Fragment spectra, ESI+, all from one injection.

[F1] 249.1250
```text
104.053, 100% (C4H10NS+ loss of C6H11NO3)
56.050, 35% (C3H6N+ loss of C7H15NO3S)
249.127, 33% (C10H21N2O3S+ precursor)
84.081, 13% (C5H10N+ loss of C5H11NO3S)
232.059, 12%
72.081, 12% (C4H10N+ loss of C6H11NO3S)
201.124, 12% (C9H17N2O3+ loss of CH4S)
70.065, 10% (C4H8N+ loss of C6H13NO3S)
132.012, 9%
86.096, 9% (C5H12N+ loss of C5H9NO3S)
61.011, 8% (C2H5S+ loss of C8H16N2O3)
84.045, 7% (C4H6NO+ loss of C6H15NO2S)
105.056, 7%
208.061, 5%
74.060, 5% (C3H8NO+ loss of C7H13NO2S)
149.083, 5%
203.120, 4% (C9H19N2OS+ loss of CH2O2)
158.099, 4% (C8H16NS+ loss of C2H5NO3)
116.071, 4% (C5H10NO2+ loss of C5H11NOS)
179.070, 4%
```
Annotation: Level 3: C10H20N2O3S | [M+H]+ | met-val or isomer | CSCCC(N)C(=O)NC(C(=O)O)C(C)C. (Carboxylic acids and derivatives). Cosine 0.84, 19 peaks. RT 42 s.

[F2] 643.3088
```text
86.097, 100% (C5H12N+)
120.081, 73% (C8H10N+)
193.097, 47% (C10H13N2O2+)
221.092, 38% (C11H13N2O3+)
70.065, 37% (C4H8N+)
136.076, 35% (C8H10NO+)
278.113, 34% (C13H16N3O4+)
397.187, 27%
177.102, 24% (C10H13N2O+)
116.070, 20% (C5H10NO2+)
84.081, 20% (C5H10N+)
72.081, 19% (C4H10N+)
363.131, 14% (C16H19N4O6+)
295.143, 14%
425.182, 12%
219.134, 10%
261.159, 10% (C15H21N2O2+)
121.084, 9%
129.102, 9% (C6H13N2O+)
205.097, 9% (C11H13N2O2+)
187.072, 8%
110.071, 5% (C5H8N3+)
159.091, 5% (C10H11N2+)
159.077, 5% (C6H11N2O3+)
84.045, 4% (C4H6NO+)
538.262, 4%
132.081, 4% (C9H10N+)
87.100, 4%
510.271, 4%
233.165, 4%
56.050, 4%
398.192, 4%
318.179, 4%
215.140, 3%
140.069, 3%
141.066, 3%
```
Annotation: Likely formula C31H42N6O9 ([M+H]+, ion C31H43N6O9+). Likely class: Polypeptides. RT 155 s.

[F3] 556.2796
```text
86.097, 100% (C5H12N+)
136.076, 78% (C8H10NO+)
249.160, 36% (C14H21N2O2+)
280.129, 27% (C13H18N3O4+)
70.065, 25% (C4H8N+)
263.102, 20% (C13H15N2O4+)
246.076, 16%
120.081, 16% (C8H10N+)
87.055, 15% (C3H7N2O+)
277.154, 15% (C15H21N2O3+)
72.081, 14% (C4H10N+)
221.092, 13% (C11H13N2O3+)
200.070, 12% (C12H10NO2+)
118.086, 11% (C5H12NO2+)
166.086, 11% (C9H12NO2+)
84.081, 10% (C5H10N+)
116.071, 10% (C5H10NO2+)
278.114, 9% (C13H16N3O4+)
84.044, 8% (C4H6NO+)
556.277, 6% (C28H38N5O7+ precursor)
110.071, 6% (C5H8N3+)
175.087, 5% (C10H11N2O+)
250.163, 5%
392.185, 5%
87.100, 5%
233.092, 5% (C12H13N2O3+)
69.070, 4% (C5H9+)
262.117, 4% (C13H16N3O3+)
391.197, 4% (C19H27N4O5+ loss of C9H11NO2)
281.132, 4%
```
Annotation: Likely formula C28H37N5O7 ([M+H]+, ion C28H38N5O7+). Likely class: Polypeptides. RT 148 s.
Ranked candidates for C28H37N5O7 [M+H]+: 0.12 CCC(C)C(N)C(=O)NC(Cc1ccc(O)cc1)C(=O)NC(CC(N)=O)C(=O)NC(Cc1ccccc1)C(=O)O (in silico); 0.88 other

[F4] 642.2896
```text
223.123, 100% (C15H15N2+)
305.128, 65% (C19H17N2O2+)
86.096, 30% (C5H12N+)
70.065, 28% (C4H8N+)
268.145, 19% (C16H18N3O+)
348.171, 18% (C21H22N3O2+)
277.133, 16% (C18H17N2O+)
224.126, 14%
221.107, 14% (C15H13N2+)
72.081, 13% (C4H10N+)
306.132, 13%
208.075, 13% (C14H10NO+)
343.165, 10% (C19H23N2O4+)
180.101, 9% (C10H14NO2+)
84.081, 9% (C5H10N+)
192.080, 8% (C14H10N+)
466.234, 8% (C26H32N3O5+ loss of C9H8N2O2)
136.076, 8% (C8H10NO+)
120.081, 8% (C8H10N+)
624.286, 7% (C35H38N5O6+ loss of H2O)
187.143, 7% (C9H19N2O2+)
261.138, 7% (C18H17N2+)
357.145, 4% (C19H21N2O5+)
110.071, 4%
278.136, 4%
116.071, 4%
191.073, 4%
215.139, 3%
```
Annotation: Likely formula C35H39N5O7 ([M+H]+, ion C35H40N5O7+). RT 180 s.

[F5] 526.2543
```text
86.097, 100% (C5H12N+)
136.076, 99% (C8H10NO+)
182.081, 86% (C9H12NO3+)
239.103, 47% (C11H15N2O4+)
70.065, 38% (C4H8N+)
183.112, 26% (C9H15N2O2+)
145.061, 26% (C5H9N2O3+)
60.045, 24% (C2H6NO+)
326.136, 22%
72.081, 18% (C4H10N+)
138.055, 12% (C7H8NO2+)
165.055, 12% (C9H9O3+)
270.145, 12% (C12H20N3O4+)
116.071, 12% (C5H10NO2+)
290.124, 11%
204.087, 11%
84.045, 10% (C4H6NO+)
193.097, 10% (C10H13N2O2+)
155.118, 10% (C8H15N2O+)
280.128, 9% (C13H18N3O4+)
157.061, 9% (C6H9N2O3+)
214.082, 8% (C8H12N3O4+)
173.128, 8% (C8H17N2O2+)
201.123, 7% (C9H17N2O3+)
126.055, 7% (C6H8NO2+)
117.065, 7% (C4H9N2O2+)
308.123, 7% (C14H18N3O5+)
128.070, 7% (C6H10NO2+)
129.066, 7% (C5H9N2O2+)
84.081, 6% (C5H10N+)
345.176, 6% (C14H25N4O6+ loss of C9H11NO3)
110.071, 6% (C5H8N3+)
268.163, 6% (C8H22N5O5+)
220.087, 6% (C14H10N3+)
70.029, 5% (C3H4NO+)
145.896, 5%
```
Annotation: Likely formula C23H35N5O9 ([M+H]+, ion C23H36N5O9+). Likely class: Polypeptides. RT 86 s.
Ranked candidates for C23H35N5O9 [M+H]+: 0.21 CC(C)CC(N)C(=O)NC(CO)C(=O)NC(CO)C(=O)NCC(=O)NC(Cc1ccc(O)cc1)C(=O)O (in silico); 0.79 other

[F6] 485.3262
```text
353.248, 100% (C24H33O2+ loss of C6H12O3)
95.085, 46% (C7H11+)
119.086, 45% (C9H11+)
159.117, 43% (C12H15+)
81.070, 41% (C6H9+)
173.132, 38% (C13H17+)
157.101, 35% (C12H13+)
133.101, 34%
121.101, 34%
107.086, 33% (C8H11+)
175.148, 31% (C13H19+)
145.101, 30% (C11H13+)
187.148, 30% (C14H19+)
105.070, 27% (C8H9+)
161.133, 26% (C12H17+)
185.133, 26% (C14H17+)
109.101, 26% (C8H13+)
147.117, 26% (C11H15+)
189.164, 26% (C14H21+)
485.329, 24% (C30H45O5+ precursor)
171.117, 23% (C13H15+)
93.070, 23% (C7H9+)
149.132, 22%
135.117, 21% (C10H15+)
466.281, 21%
201.163, 21% (C15H21+)
411.288, 21%
199.147, 19% (C15H19+)
131.086, 18% (C10H11+)
197.132, 17% (C15H17+)
211.149, 16% (C16H19+)
213.164, 15% (C16H21+)
123.117, 14% (C9H15+)
128.018, 14%
183.117, 13% (C14H15+)
79.054, 13%
```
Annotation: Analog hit: alisol F | CC1CC(C(O)C(C)(C)O)OC2CC3(C)C(=C12)CC(O)C1C2(C)CCC(=O)C(C)(C)C2CCC13C | [M+H-H2O]+ | delta +13.9793 | +O -H2. That gives C30H45O5+. Most simply CH2 oxidized to a carbonyl, position undetermined. The scaffold is a hypothesis. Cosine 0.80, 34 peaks. RT 221 s.

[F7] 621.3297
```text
373.176, 100% (C20H25N2O5+)
464.219, 56% (C26H30N3O5+ loss of C8H15NO2)
465.223, 43% (C26H31N3O5+•)
589.303, 38% (C33H41N4O6+ loss of CH4O)
86.097, 26% (C5H12N+)
70.065, 19% (C4H8N+)
148.004, 18%
374.179, 18%
590.305, 16%
348.207, 15% (C22H26N3O+)
346.192, 14% (C22H24N3O+)
406.213, 14% (C24H28N3O3+)
329.186, 11% (C19H25N2O3+)
299.139, 11% (C17H19N2O3+)
392.197, 11% (C23H26N3O3+)
466.231, 10% (C26H32N3O5+ loss of C8H13NO2)
149.999, 10%
421.238, 9% (C27H33O4+)
120.081, 9% (C8H10N+)
97.029, 9% (C5H5O2+)
180.101, 5% (C10H14NO2+)
84.081, 5% (C5H10N+)
333.184, 4% (C23H25O2+)
116.070, 4%
72.081, 4%
305.148, 4%
496.246, 3%
140.070, 3%
301.153, 3%
357.146, 3%
164.071, 3%
74.060, 3%
126.138, 3%
```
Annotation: Likely formula C34H44N4O7 ([M+H]+, ion C34H45N4O7+). Likely class: Tetrapyrroles and derivatives. RT 202 s.
Ranked candidates for C34H44N4O7 [M+H]+: 0.11 CCC1=C(C)C(Cc2[nH]c(C=C3N=C(C=C4NC(=O)C(C)C4C(C)OC)C(C)=C3CCC(=O)O)c(CCC(=O)O)c2C)NC1=O (in silico); 0.89 other

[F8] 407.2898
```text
363.301, 100% (C22H39N2O2+ loss of CO2)
84.081, 79% (C5H10N+)
302.284, 71% (C21H36N+ loss of C2H3NO4)
236.237, 40% (C16H30N+ loss of C7H9NO4)
364.305, 32%
318.279, 31% (C21H36NO+ loss of C2H3NO3)
130.086, 25% (C6H12NO2+)
407.286, 23% (C23H39N2O4+ precursor)
389.279, 21% (C23H37N2O3+ loss of H2O)
234.222, 21% (C16H28N+ loss of C7H11NO4)
303.286, 16%
94.065, 14% (C6H8N+)
332.259, 14% (C21H34NO2+ loss of C2H5NO2)
82.065, 13% (C5H8N+)
109.101, 12% (C8H13+)
355.265, 11%
162.128, 11% (C11H16N+)
95.086, 11% (C7H11+)
107.086, 10% (C8H11+)
371.260, 10%
81.070, 9% (C6H9+)
147.117, 9% (C11H15+)
159.117, 8% (C12H15+)
119.085, 5% (C9H11+)
135.117, 5% (C10H15+)
133.101, 5%
145.101, 5% (C11H13+)
136.112, 5% (C9H14N+)
319.312, 5% (C21H39N2+ loss of C2O4)
121.102, 5%
148.111, 5% (C10H14N+)
96.081, 4% (C6H10N+)
70.066, 4% (C4H8N+)
353.247, 4%
157.101, 4% (C12H13+)
300.266, 4%
```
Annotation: Ion formula probably C23H39N2O4+. RT 278 s.

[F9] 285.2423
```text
69.070, 100% (C5H9+)
95.086, 96% (C7H11+ loss of C10H22O3)
97.101, 91% (C7H13+ loss of C10H20O3)
83.086, 78% (C6H11+)
81.070, 77% (C6H9+)
135.117, 65% (C10H15+ loss of C7H18O3)
121.101, 65%
217.195, 57% (C16H25+ loss of CH8O3)
109.101, 47% (C8H13+ loss of C9H20O3)
235.206, 42% (C16H27O+ loss of CH6O2)
67.055, 42% (C5H7+)
133.101, 39%
93.070, 39% (C7H9+ loss of C10H24O3)
55.055, 38% (C4H7+)
147.117, 37% (C11H15+ loss of C6H18O3)
161.133, 31%
107.086, 30% (C8H11+ loss of C9H22O3)
119.086, 29% (C9H11+ loss of C8H22O3)
111.117, 28% (C8H15+ loss of C9H18O3)
123.117, 27% (C9H15+ loss of C8H18O3)
57.070, 23% (C4H9+)
201.054, 19%
139.112, 18% (C9H15O+ loss of C8H18O2)
105.070, 18% (C8H9+ loss of C9H24O3)
151.148, 17% (C11H19+ loss of C6H14O3)
97.065, 16% (C6H9O+ loss of C11H24O2)
99.081, 16% (C6H11O+ loss of C11H22O2)
79.054, 15% (C6H7+)
91.054, 15% (C7H7+ loss of C10H26O3)
137.132, 15% (C10H17+ loss of C7H16O3)
153.127, 14% (C10H17O+ loss of C7H16O2)
175.148, 14%
151.112, 13% (C10H15O+ loss of C7H18O2)
111.080, 12% (C7H11O+ loss of C10H22O2)
149.133, 12% (C11H17+ loss of C6H16O3)
71.086, 12% (C5H11+)
```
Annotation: The ion is C17H33O3+. Likely class: Fatty Acyls. RT 279 s.

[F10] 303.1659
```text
133.061, 100% (C4H9N2O3+ loss of C8H14N2O2)
143.118, 77% (C7H15N2O+ loss of C5H8N2O4)
86.097, 68% (C5H12N+)
110.071, 49% (C5H8N3+ loss of C7H15NO5)
72.081, 35% (C4H10N+)
84.081, 30% (C5H10N+)
116.071, 24% (C5H10NO2+ loss of C7H13N3O3)
70.065, 23% (C4H8N+)
87.055, 19% (C3H7N2O+)
171.113, 16% (C8H15N2O2+ loss of C4H8N2O3)
114.066, 15% (C4H8N3O+ loss of C8H15NO4)
129.102, 11% (C6H13N2O+ loss of C6H10N2O4)
130.086, 9% (C6H12NO2+ loss of C6H11N3O3)
187.108, 8% (C8H15N2O3+ loss of C4H8N2O2)
84.045, 8% (C4H6NO+)
88.039, 8% (C3H6NO2+)
141.066, 7% (C6H9N2O2+ loss of C6H14N2O3)
158.093, 7% (C6H12N3O2+ loss of C6H11NO3)
102.055, 6% (C4H8NO2+)
144.121, 6%
159.077, 6% (C6H11N2O3+ loss of C6H12N2O2)
187.071, 6% (C7H11N2O4+ loss of C5H12N2O)
118.086, 6% (C5H12NO2+ loss of C7H11N3O3)
128.070, 5% (C6H10NO2+ loss of C6H13N3O3)
156.076, 5% (C6H10N3O2+ loss of C6H13NO3)
115.087, 5% (C5H11N2O+ loss of C7H12N2O4)
86.060, 5% (C4H8NO+)
124.039, 5% (C6H6NO2+ loss of C6H17N3O3)
173.092, 4% (C7H13N2O3+ loss of C5H10N2O2)
285.141, 4%
81.034, 4% (C5H5O+)
171.149, 4% (C9H19N2O+ loss of C3H4N2O4)
100.076, 4%
175.120, 4%
74.024, 4%
60.045, 4%
```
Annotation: Likely formula C12H22N4O5 ([M+H]+, ion C12H23N4O5+). Likely class: Polypeptides. RT 26 s.

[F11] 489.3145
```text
95.086, 100% (C7H11+)
175.148, 94% (C13H19+)
173.133, 91% (C13H17+)
107.086, 84% (C8H11+)
187.148, 83% (C14H19+)
189.164, 82% (C14H21+)
121.101, 75%
161.133, 75% (C12H17+)
109.101, 69% (C8H13+)
119.086, 68% (C9H11+)
133.101, 68%
159.117, 66% (C12H15+)
233.153, 65% (C15H21O2+)
147.117, 64% (C11H15+)
425.305, 61% (C28H41O3+ loss of C2H5Cl)
149.096, 56%
185.133, 56% (C14H17+)
163.148, 55% (C12H19+)
145.101, 54% (C11H13+)
81.070, 54% (C6H9+)
407.294, 54%
135.117, 46% (C10H15+)
177.164, 46% (C13H21+)
201.164, 44% (C15H21+)
149.132, 44% (C11H17+)
221.153, 42%
199.148, 42%
93.070, 39% (C7H9+)
171.117, 38% (C13H15+)
191.143, 33%
157.101, 32% (C12H13+)
105.070, 31% (C8H9+)
217.158, 30%
205.158, 29%
453.292, 29%
189.127, 26%
```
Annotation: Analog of Betulonic acid (C=C(C)C1CCC2(C(=O)O)CCC3(C)C(CCC4C5(C)CCC(=O)C(C)(C)C5CCC43C)C12); mass difference +33.9610, +Cl -H. So [M+H]+ of C30H45ClO3. Treat the relationship as a lead only. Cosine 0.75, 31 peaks. RT 266 s.

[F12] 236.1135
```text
126.055, 100% (C6H8NO2+ loss of C3H10O4)
138.055, 55% (C7H8NO2+ loss of C2H10O4)
144.066, 54% (C6H10NO3+ loss of C3H8O3)
84.045, 39% (C4H6NO+ loss of C5H12O5)
186.076, 34% (C8H12NO4+ loss of CH6O2)
146.060, 29% (C9H8NO+ loss of H10O5)
204.087, 24% (C8H14NO5+ loss of CH4O)
60.045, 20% (C2H6NO+ loss of C7H12O5)
86.097, 17% (C5H12N+ loss of C4H6O6)
84.081, 15% (C5H10N+ loss of C4H8O6)
96.044, 14% (C5H6NO+ loss of C4H12O5)
168.066, 13% (C8H10NO3+ loss of CH8O3)
98.060, 13% (C5H8NO+ loss of C4H10O5)
190.144, 11%
70.065, 10% (C4H8N+ loss of C5H10O6)
108.044, 9% (C6H6NO+ loss of C3H12O5)
72.081, 9% (C4H10N+ loss of C5H8O6)
150.058, 8%
127.058, 7%
97.029, 7% (C5H5O2+ loss of C4H13NO4)
86.060, 7% (C4H8NO+ loss of C5H10O5)
219.077, 6%
110.071, 6%
130.050, 5% (C5H8NO3+ loss of C4H10O3)
116.071, 5% (C5H10NO2+ loss of C4H8O4)
127.039, 5% (C6H7O3+ loss of C3H11NO3)
139.058, 5%
191.082, 5%
130.086, 5% (C6H12NO2+ loss of C3H6O4)
175.119, 4%
109.028, 4% (C6H5O2+ loss of C3H13NO4)
187.080, 4%
145.069, 4%
74.060, 4%
129.102, 4%
111.044, 3%
```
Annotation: The ion is C9H18NO6+. Likely class: Organooxygen compounds. RT 23 s.

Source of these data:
Sample origin: Mus musculus
MS platform: Q Exactive
Study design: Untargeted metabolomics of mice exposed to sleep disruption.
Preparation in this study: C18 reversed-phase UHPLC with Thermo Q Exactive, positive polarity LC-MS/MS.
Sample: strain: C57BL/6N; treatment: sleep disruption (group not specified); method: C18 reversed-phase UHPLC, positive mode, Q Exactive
Project: ONR MouseStudy
